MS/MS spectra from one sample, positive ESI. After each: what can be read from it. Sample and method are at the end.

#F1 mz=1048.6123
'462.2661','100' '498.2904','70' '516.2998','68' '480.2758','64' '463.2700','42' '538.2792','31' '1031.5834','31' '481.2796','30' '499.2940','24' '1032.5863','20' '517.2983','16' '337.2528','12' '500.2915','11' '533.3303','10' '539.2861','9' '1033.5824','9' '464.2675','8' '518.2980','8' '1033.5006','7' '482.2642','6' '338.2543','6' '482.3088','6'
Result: The ion is C52H94N3O14S2+. This ion alone may not settle the call. Elutes at 4.6 min.
Peaks:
1032.5863 C51H90N3O14S2+ loss of CH4
1031.5834 C52H91N2O14S2+ loss of NH3

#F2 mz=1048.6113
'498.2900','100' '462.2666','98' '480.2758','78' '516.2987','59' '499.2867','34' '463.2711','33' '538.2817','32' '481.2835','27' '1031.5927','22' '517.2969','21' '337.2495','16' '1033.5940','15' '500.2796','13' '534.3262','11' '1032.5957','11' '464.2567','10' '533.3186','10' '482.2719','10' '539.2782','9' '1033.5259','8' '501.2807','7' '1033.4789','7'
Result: The ion is C52H94N3O14S2+. This ion alone may not settle the call. Elutes at 4.6 min.
Peaks:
1031.5927 C52H91N2O14S2+ loss of NH3

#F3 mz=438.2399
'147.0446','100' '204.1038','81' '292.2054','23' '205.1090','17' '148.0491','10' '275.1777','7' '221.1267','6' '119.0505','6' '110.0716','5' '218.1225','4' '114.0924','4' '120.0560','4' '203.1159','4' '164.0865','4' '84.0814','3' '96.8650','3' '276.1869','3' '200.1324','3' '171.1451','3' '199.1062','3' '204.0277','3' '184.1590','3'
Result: Level 3: C25H31N3O4 | [M+H]+ | Dicoumaroyl Spermidine or isomer | O=C(C=Cc1ccc(O)cc1)NCCCCNCCCNC(=O)C=Cc1ccc(O)cc1. Elutes at 4.0 min.
Peaks:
292.2054 C21H26N+
221.1267 C12H17N2O2+
204.1038 C12H14NO2+
203.1159 C12H15N2O+
147.0446 C9H7O2+
119.0505 C8H7O+

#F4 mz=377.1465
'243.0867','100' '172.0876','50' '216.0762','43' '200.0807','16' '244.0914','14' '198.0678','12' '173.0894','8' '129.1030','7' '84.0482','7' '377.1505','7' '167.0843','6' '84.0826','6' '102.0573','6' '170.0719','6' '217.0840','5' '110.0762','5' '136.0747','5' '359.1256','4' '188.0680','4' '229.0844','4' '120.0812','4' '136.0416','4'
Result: Tentative: Riboflavin (C17H20N4O6, [M+H]+), Cc1cc2nc3c(O)nc(=O)nc-3n(CC(O)C(O)C(O)CO)c2cc1C, or a close isomer. Elutes at 3.2 min.
Peaks:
216.0762 C11H10N3O2+
200.0807 C11H10N3O+
172.0876 C10H10N3+
170.0719 C10H8N3+

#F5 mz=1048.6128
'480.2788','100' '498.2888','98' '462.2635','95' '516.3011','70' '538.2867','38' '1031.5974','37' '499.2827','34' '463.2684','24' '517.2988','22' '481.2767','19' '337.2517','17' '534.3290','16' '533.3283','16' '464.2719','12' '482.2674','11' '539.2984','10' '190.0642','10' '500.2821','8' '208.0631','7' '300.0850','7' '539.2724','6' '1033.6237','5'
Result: The ion is C52H94N3O14S2+. This ion alone may not settle the call. Elutes at 4.6 min.
Peaks:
1031.5974 C52H91N2O14S2+ loss of NH3
208.0631 C7H14NO4S+

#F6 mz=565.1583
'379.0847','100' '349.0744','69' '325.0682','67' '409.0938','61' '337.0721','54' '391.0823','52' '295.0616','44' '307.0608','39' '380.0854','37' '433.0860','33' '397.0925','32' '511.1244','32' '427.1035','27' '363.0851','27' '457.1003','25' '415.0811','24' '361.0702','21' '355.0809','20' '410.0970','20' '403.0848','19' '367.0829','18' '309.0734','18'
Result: [M+H]+ of Isoschaftoside (C26H28O14); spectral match. Oc1c(C2OCC(O)C(O)C2O)c(O)c2c(=O)cc(-c3ccc(O)cc3)oc2c1C1OC(CO)C(O)C(O)C1O. Elutes at 3.3 min.
Peaks:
511.1244 C26H23O11+ loss of 3 H2O
415.0811 C24H15O7+
409.0938 C15H21O13+
397.0925 C21H17O8+
391.0823 C15H19O12+
379.0847 C14H19O12+
355.0809 C19H15O7+
349.0744 C13H17O11+
337.0721 C19H13O6+
325.0682 C18H13O6+
307.0608 C18H11O5+
295.0616 C17H11O5+

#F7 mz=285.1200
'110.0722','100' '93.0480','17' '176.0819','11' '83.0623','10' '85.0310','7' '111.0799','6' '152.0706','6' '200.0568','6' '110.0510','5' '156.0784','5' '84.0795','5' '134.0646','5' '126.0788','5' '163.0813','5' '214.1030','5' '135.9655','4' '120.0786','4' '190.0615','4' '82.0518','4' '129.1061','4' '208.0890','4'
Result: The ion is C11H17N4O5+. Elutes at 3.0 min.
Peaks:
200.0568 C8H10NO5+ loss of C3H7N3
190.0615 C9H8N3O2+ loss of C2H9NO3
176.0819 C9H10N3O+
163.0813 C4H11N4O3+
152.0706 C8H10NO2+
111.0799 C7H11O+
110.0722 C5H8N3+
84.0795 C5H10N+
Possible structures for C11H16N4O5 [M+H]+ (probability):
Histidylglutamic acid, NC(Cc1c[nH]cn1)C(=O)NC(CCC(=O)O)C(=O)O: 0.12
something else: 0.88

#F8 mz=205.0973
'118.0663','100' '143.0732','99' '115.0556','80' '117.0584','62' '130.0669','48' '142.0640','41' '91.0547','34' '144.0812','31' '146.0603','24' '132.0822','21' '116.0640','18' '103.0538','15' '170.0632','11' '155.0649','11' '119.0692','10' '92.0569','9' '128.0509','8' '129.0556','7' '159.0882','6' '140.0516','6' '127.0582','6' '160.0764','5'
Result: [M+H]+ of Tryptophan (C11H12N2O2); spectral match. NC(Cc1c[nH]c2ccccc12)C(=O)O. Elutes at 3.0 min.
Peaks:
146.0603 C9H8NO+ loss of C2H5NO
144.0812 C10H10N+ loss of CH3NO2
142.0640 C10H8N+ loss of CH5NO2
132.0822 C9H10N+ (piece *Cc1c[nH]c2ccccc12)
130.0669 C9H8N+ indolylmethyl (quinolinium)
128.0509 C9H6N+ loss of C2H7NO2
118.0663 C8H8N+ (piece *c1c[nH]c2ccccc12)
115.0556 C9H7+ loss of C2H6N2O2
103.0538 C8H7+
91.0547 C7H7+

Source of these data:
Organism or sample type: Mus musculus
Mass spectrometer: maXis
Health: healthy
Method: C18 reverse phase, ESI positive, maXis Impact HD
Material: ileum
Background: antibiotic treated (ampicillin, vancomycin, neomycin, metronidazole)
Treatment: gavage of Tyrosocholic acid
Extract: methanol-water (7:3)
Title: Antibiotic Mice All Tissue
MassIVE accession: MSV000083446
